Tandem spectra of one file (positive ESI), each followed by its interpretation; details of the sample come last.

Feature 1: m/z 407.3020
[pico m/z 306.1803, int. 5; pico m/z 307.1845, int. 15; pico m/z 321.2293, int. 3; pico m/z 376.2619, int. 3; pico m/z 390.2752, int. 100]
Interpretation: Fragments: 390.2752 C22H36N3O3+, 306.1803 C16H24N3O3+. Ion formula probably C22H39N4O3+. RT = 9.0 min

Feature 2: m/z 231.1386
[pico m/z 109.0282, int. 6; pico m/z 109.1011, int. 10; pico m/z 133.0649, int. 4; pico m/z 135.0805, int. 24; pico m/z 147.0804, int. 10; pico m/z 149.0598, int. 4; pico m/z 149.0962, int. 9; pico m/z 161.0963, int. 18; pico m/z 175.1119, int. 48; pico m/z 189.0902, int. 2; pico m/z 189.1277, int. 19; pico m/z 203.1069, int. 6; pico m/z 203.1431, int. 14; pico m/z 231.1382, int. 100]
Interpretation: Assigned ions: 175.1119 C12H15O+, 135.0805 C9H11O+. Ion formula C15H19O2+; adduct and structure open. RT = 9.1 min

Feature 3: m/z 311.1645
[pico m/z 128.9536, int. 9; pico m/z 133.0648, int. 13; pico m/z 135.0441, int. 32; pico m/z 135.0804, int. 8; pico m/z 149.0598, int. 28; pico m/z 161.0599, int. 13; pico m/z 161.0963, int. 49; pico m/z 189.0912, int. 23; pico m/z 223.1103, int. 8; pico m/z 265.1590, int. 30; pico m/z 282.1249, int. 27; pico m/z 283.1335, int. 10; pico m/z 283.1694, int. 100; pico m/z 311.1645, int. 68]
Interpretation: Fragments: 283.1694 C19H23O2+, 161.0963 C11H13O+. Ion formula C20H23O3+; adduct and structure open. RT = 10.9 min

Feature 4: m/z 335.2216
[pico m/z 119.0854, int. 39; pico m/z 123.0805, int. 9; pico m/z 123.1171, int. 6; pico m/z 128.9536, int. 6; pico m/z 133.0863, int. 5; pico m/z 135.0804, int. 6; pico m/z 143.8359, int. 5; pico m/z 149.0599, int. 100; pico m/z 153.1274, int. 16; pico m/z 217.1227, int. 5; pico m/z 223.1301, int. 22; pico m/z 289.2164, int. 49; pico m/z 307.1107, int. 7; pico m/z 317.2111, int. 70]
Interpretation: Fragments: 317.2111 C20H29O3+, 289.2164 C19H29O2+, 149.0599 C9H9O2+. C20H31O4+; most likely C20H30O4 as [M+H]+. No structure assigned. RT = 11.7 min

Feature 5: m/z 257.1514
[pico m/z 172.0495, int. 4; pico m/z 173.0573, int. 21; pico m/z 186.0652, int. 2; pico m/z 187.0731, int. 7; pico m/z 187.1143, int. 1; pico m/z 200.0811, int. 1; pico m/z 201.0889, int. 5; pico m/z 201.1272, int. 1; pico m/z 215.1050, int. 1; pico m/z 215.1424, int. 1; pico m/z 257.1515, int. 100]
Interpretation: C15H22NaO2+; most likely C15H22O2 as [M+Na]+. No structure assigned. This ion alone may not settle the call. RT = 12.6 min

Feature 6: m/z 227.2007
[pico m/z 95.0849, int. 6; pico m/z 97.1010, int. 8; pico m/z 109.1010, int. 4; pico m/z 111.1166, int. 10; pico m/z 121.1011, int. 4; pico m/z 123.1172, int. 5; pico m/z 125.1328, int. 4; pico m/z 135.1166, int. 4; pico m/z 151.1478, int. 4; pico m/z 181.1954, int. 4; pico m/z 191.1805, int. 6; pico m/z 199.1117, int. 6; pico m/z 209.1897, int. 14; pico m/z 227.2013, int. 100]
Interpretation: Peaks explained: 209.1897 C14H25O+, 191.1805 C14H23+, 123.1172 C9H15+, 111.1166 C8H15+, 97.1010 C7H13+, 95.0849 C7H11+. Ion formula C14H27O2+; adduct and structure open. RT = 14.1 min

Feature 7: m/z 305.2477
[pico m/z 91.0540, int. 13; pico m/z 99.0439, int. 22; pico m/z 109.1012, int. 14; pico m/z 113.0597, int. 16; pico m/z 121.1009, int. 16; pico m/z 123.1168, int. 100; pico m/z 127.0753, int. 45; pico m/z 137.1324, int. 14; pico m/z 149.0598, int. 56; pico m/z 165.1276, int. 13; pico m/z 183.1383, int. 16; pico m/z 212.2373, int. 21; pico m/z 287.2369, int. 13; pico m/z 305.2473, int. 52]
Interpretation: Fragments: 183.1383 C11H19O2+, 149.0598 C9H9O2+, 127.0753 C7H11O2+, 123.1168 C9H15+, 121.1009 C9H13+, 99.0439 C5H7O2+. Ion formula C20H33O2+; adduct and structure open. RT = 15.6 min

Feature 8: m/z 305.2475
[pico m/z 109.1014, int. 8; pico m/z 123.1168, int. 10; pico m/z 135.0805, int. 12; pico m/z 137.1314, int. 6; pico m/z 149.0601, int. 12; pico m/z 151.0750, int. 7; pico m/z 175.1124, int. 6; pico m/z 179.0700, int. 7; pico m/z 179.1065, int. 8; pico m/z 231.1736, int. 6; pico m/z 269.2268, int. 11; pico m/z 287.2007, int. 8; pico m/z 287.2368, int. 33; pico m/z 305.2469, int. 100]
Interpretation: Main product ions: 287.2368 C20H31O+, 269.2268 C20H29+, 149.0601 C9H9O2+, 135.0805 C9H11O+, 123.1168 C9H15+, 109.1014 C8H13+. Ion formula C20H33O2+; adduct and structure open. RT = 16.9 min

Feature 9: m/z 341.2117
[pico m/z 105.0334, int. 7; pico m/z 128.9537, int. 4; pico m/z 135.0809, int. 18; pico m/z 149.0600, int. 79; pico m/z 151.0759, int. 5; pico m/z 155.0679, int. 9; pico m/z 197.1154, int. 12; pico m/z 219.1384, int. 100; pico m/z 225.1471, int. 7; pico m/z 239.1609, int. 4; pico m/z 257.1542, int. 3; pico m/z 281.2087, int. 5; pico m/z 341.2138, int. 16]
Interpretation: C22H29O3+; most likely C22H28O3 as [M+H]+. No structure assigned. RT = 18.0 min

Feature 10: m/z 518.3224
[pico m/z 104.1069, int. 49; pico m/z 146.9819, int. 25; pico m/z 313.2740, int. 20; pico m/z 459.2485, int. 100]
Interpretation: Peaks explained: 459.2485 C21H41NaO7P+, 104.1069 C5H14NO+. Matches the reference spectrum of LPC 16:0: C24H50NO7P, ion [M+Na]+. RT = 19.1 min

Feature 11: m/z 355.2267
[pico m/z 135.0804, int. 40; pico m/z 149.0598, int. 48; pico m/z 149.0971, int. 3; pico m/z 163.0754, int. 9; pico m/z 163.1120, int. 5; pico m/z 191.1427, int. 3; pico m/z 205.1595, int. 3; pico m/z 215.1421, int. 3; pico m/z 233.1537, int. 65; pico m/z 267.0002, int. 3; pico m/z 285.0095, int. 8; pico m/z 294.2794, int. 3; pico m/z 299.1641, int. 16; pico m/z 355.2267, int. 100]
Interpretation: Peaks explained: 299.1641 C19H23O3+, 233.1537 C15H21O2+, 149.0598 C9H9O2+, 135.0804 C9H11O+. Ion formula C23H31O3+; adduct and structure open. RT = 19.3 min

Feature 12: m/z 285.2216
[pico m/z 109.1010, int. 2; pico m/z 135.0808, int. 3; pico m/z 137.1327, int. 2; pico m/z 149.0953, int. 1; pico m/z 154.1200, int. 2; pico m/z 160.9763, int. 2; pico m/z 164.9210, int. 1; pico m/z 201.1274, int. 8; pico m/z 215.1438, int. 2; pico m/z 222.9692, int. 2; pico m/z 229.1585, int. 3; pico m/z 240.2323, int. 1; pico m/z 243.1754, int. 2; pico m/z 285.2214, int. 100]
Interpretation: Peaks explained: 229.1585 C16H21O+, 215.1438 C15H19O+, 201.1274 C14H17O+, 135.0808 C9H11O+. Ion formula C20H29O+; adduct and structure open. RT = 21.3 min.
Ranked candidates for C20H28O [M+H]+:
O-ethylbakuchiol, C=CC(C)(C=Cc1ccc(OCC)cc1)CCC=C(C)C, p=0.07
Trichocitrin, C=C(C)C1CCC2(C)CC3c4c(coc4CC3C)CCC12, p=0.05
not listed, p=0.88

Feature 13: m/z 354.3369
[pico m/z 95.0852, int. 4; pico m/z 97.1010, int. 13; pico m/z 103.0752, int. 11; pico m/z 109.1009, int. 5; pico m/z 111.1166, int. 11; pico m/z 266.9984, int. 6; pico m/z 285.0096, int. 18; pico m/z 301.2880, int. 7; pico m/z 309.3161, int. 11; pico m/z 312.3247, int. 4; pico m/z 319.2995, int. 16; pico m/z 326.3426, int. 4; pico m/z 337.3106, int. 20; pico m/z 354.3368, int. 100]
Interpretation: Fragment formulas: 337.3106 C22H41O2+, 319.2995 C22H39O+, 97.1010 C7H13+. Ion formula C22H44NO2+; adduct and structure open. RT = 22.9 min

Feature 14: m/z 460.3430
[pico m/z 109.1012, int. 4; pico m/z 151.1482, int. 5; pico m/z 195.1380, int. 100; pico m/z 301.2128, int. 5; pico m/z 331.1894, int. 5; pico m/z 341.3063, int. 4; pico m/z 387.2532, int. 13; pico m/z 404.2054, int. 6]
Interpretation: Fragment formulas: 387.2532 C24H35O4+, 195.1380 C12H19O2+. Ion formula C28H46NO4+; adduct and structure open. RT = 24.3 min.
Ranked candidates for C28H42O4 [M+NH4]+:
CC(C)(C)c1cc(OOc2cc(C(C)(C)C)c(O)c(C(C)(C)C)c2)cc(C(C)(C)C)c1O, p=0.21
not listed, p=0.79

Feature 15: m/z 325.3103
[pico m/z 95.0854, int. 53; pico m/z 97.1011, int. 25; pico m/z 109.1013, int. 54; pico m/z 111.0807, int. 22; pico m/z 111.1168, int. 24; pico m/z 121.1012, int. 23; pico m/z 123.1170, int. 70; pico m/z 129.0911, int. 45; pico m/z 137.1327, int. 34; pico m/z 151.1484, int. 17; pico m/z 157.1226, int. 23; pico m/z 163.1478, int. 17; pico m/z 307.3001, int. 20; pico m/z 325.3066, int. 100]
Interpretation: Fragment formulas: 137.1327 C10H17+, 129.0911 C7H13O2+, 123.1170 C9H15+, 109.1013 C8H13+, 97.1011 C7H13+, 95.0854 C7H11+. C21H41O2+; most likely C21H40O2 as [M+H]+. No structure assigned. RT = 26.5 min

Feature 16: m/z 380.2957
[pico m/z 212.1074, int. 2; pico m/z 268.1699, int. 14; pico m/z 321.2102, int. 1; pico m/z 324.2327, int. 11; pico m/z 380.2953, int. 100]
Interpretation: Fragments: 324.2327 C22H30NO+, 268.1699 C18H22NO+, 212.1074 C14H14NO+. C26H38NO+; most likely C26H37NO as [M+H]+. No structure assigned. RT = 26.6 min.
Ranked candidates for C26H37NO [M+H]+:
2-phenyl-N-(2,4,6-tritert-butylphenyl)acetamide, CC(C)(C)c1cc(C(C)(C)C)c(NC(=O)Cc2ccccc2)c(C(C)(C)C)c1, p=0.22
Cc1ccc(C(=O)Nc2c(C(C)(C)C)cc(C(C)(C)C)cc2C(C)(C)C)cc1 (in silico), p=0.04
not listed, p=0.74

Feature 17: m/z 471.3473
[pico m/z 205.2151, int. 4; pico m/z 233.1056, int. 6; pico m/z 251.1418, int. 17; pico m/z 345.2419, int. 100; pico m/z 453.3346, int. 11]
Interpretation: Assigned ions: 345.2419 C22H33O3+, 251.1418 C18H19O+. Ion formula C30H47O4+; adduct and structure open. RT = 30.6 min

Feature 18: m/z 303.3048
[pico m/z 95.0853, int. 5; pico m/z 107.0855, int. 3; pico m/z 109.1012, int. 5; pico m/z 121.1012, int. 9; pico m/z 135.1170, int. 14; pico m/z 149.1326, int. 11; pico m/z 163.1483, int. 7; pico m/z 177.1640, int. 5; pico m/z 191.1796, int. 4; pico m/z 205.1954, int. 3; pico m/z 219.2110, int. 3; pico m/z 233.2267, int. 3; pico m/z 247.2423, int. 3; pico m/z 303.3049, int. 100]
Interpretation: Fragment formulas: 149.1326 C11H17+, 135.1170 C10H15+, 121.1012 C9H13+. Ion formula C22H39+; adduct and structure open. RT = 37.3 min.
Ranked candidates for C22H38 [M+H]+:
CCC=CCC=CCC=CCC=CCCCCCCCCC (in silico), p=0.11
not listed, p=0.89

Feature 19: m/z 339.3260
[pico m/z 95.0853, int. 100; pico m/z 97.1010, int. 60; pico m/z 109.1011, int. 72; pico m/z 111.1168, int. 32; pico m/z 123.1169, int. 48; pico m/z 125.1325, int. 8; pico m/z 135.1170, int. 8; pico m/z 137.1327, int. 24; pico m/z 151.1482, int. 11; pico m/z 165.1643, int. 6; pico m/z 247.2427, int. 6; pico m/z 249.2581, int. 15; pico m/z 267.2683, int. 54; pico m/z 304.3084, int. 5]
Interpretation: Fragments: 109.1011 C8H13+, 97.1010 C7H13+, 95.0853 C7H11+. C22H43O2+; most likely C22H42O2 as [M+H]+. No structure assigned. RT = 40.0 min

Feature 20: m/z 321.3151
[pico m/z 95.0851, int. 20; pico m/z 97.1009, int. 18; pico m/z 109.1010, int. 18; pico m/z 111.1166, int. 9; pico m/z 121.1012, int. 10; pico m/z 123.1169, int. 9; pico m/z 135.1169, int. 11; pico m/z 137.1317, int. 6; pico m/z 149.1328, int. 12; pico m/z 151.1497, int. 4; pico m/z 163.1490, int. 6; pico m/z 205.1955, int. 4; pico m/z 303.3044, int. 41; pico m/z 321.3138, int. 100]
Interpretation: Fragment formulas: 303.3044 C22H39+, 149.1328 C11H17+, 135.1169 C10H15+, 109.1010 C8H13+, 97.1009 C7H13+, 95.0851 C7H11+. Ion formula C22H41O+; adduct and structure open. RT = 41.7 min

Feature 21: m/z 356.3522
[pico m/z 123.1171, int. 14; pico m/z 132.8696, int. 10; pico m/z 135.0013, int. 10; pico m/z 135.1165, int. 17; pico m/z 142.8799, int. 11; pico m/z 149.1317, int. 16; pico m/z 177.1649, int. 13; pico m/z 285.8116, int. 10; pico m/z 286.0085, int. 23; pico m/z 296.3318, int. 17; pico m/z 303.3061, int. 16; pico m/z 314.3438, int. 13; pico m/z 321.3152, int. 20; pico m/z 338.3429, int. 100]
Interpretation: Assigned ions: 338.3429 C22H44NO+, 321.3152 C22H41O+, 303.3061 C22H39+, 296.3318 C20H42N+, 149.1317 C11H17+, 135.1165 C10H15+. Ion formula C22H46NO2+; adduct and structure open. RT = 44.2 min

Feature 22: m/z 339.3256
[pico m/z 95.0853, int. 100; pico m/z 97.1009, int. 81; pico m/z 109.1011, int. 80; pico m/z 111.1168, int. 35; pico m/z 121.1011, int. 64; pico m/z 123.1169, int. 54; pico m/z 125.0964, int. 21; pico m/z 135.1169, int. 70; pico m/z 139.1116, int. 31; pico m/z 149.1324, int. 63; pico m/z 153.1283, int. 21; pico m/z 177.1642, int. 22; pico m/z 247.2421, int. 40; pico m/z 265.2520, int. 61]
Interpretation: Fragments: 149.1324 C11H17+, 135.1169 C10H15+, 121.1011 C9H13+, 109.1011 C8H13+, 97.1009 C7H13+, 95.0853 C7H11+. Ion formula C22H43O2+; adduct and structure open. RT = 44.3 min

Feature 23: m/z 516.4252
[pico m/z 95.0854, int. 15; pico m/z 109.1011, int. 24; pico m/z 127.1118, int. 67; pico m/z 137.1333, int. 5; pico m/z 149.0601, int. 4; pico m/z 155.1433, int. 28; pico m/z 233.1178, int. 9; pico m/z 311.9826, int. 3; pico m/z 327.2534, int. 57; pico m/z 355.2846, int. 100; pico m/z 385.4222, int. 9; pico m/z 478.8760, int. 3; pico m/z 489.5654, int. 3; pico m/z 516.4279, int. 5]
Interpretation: Fragment formulas: 355.2846 C21H39O4+, 127.1118 C8H15O+. C29H58NO6+; most likely C29H54O6 as [M+NH4]+. No structure assigned. Likely class: Glycerolipids. RT = 49.3 min

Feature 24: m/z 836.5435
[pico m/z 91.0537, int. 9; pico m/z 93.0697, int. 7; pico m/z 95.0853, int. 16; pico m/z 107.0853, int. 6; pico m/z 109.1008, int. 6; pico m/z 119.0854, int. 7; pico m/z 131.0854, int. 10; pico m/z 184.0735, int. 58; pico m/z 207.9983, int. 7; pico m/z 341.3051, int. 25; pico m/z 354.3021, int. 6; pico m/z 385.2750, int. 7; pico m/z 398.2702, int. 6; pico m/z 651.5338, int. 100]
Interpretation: Fragments: 385.2750 C25H37O3+, 341.3051 C21H41O3+, 184.0735 C5H15NO4P+, 131.0854 C10H11+, 95.0853 C7H11+, 91.0537 C7H7+. C46H79NO10P+; most likely C46H78NO10P as [M+H]+. No structure assigned. RT = 49.5 min

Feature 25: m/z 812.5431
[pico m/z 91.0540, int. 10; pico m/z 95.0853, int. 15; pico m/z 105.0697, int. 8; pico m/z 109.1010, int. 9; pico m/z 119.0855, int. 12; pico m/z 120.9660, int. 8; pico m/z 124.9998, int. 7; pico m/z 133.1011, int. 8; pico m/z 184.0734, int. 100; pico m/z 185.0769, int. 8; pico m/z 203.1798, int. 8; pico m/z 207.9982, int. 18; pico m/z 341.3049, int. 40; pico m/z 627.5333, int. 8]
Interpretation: Fragments: 341.3049 C21H41O3+, 184.0734 C5H15NO4P+, 119.0855 C9H11+, 95.0853 C7H11+. C44H79NO10P+; most likely C44H78NO10P as [M+H]+. No structure assigned. RT = 51.3 min

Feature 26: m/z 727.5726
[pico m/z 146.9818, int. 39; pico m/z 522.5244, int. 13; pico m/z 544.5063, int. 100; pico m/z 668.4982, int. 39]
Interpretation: Main product ions: 668.4982 C36H72NNaO6P+, 522.5244 C34H68NO2+, 146.9818 C2H5NaO4P+. C39H81N2NaO6P+; most likely C39H81N2O6P as [M+Na]+. No structure assigned. RT = 53.2 min

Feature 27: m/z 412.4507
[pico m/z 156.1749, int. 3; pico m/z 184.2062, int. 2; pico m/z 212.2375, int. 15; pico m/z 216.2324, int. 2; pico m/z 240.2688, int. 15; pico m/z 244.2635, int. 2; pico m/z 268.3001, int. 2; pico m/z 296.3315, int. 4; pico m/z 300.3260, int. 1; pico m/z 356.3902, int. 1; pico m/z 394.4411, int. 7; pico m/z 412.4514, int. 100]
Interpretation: Assigned ions: 240.2688 C16H34N+, 212.2375 C14H30N+. C27H58NO+; most likely C27H57NO as [M+H]+. No structure assigned. RT = 53.4 min

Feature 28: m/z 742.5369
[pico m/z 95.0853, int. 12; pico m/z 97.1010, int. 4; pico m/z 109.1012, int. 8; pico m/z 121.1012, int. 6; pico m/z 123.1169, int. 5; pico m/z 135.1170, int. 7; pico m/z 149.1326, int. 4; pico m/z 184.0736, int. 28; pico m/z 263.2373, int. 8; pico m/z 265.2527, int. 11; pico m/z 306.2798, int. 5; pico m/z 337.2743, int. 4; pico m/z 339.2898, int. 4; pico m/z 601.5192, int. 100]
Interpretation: Ion formula C41H77NO8P+; adduct and structure open. RT = 54.4 min

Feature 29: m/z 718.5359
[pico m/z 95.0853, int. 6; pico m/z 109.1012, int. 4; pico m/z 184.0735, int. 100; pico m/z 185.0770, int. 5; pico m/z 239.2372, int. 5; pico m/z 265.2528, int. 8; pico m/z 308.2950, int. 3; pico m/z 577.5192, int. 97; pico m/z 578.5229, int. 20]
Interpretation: Assigned ions: 577.5192 C37H69O4+, 265.2528 C18H33O+, 184.0735 C5H15NO4P+, 95.0853 C7H11+. Ion formula C39H77NO8P+; adduct and structure open. RT = 56.3 min

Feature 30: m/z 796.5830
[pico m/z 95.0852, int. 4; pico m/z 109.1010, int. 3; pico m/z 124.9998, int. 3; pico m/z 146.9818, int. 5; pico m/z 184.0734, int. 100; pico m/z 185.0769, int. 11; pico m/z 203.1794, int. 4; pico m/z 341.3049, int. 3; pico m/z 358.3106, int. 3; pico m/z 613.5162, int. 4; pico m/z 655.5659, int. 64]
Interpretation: Fragment formulas: 655.5659 C43H75O4+, 184.0734 C5H15NO4P+, 95.0852 C7H11+. Ion formula C45H83NO8P+; adduct and structure open. RT = 58.8 min

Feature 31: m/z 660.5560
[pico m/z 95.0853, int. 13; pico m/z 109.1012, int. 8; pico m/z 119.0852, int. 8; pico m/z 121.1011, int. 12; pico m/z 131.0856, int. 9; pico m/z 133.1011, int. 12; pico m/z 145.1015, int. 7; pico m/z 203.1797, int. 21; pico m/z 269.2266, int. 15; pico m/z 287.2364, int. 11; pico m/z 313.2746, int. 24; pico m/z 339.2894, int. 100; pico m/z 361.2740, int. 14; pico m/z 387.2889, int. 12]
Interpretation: Fragment formulas: 339.2894 C21H39O3+, 313.2746 C19H37O3+, 203.1797 C15H23+. Level 3: DG 38:5 | C41H70O5 | [M+NH4]+. RT = 59.0 min

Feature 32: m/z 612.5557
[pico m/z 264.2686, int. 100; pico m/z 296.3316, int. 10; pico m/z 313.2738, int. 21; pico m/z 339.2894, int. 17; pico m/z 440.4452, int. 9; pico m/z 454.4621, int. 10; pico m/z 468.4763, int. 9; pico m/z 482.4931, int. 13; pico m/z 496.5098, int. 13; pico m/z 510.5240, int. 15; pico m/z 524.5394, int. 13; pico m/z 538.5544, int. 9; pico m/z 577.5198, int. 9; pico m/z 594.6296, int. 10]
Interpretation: Fragments: 510.5240 C33H68NO2+, 339.2894 C21H39O3+, 313.2738 C19H37O3+, 264.2686 C18H34N+. Ion formula C37H74NO5+; adduct and structure open. RT = 61.1 min

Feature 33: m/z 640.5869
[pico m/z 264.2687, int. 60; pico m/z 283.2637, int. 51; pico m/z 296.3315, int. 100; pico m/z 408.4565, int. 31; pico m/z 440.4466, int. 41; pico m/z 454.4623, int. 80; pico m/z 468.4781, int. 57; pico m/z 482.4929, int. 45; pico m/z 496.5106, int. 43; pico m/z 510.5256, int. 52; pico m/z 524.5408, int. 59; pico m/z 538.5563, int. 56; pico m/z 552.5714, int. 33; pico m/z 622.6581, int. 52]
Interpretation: Assigned ions: 454.4623 C29H60NO2+, 296.3315 C20H42N+, 264.2687 C18H34N+. Ion formula C39H78NO5+; adduct and structure open. RT = 63.5 min

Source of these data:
Organism: Homo sapiens
Mass spectrometer: LTQ Orbitrap Velos
Preparation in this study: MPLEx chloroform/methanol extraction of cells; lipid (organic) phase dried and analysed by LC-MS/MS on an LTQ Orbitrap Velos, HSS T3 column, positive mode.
Treatment: icMERS-CoV infection
Method: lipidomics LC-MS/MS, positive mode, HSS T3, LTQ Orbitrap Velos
Time: 0 h
Material: primary lung fibroblasts
Data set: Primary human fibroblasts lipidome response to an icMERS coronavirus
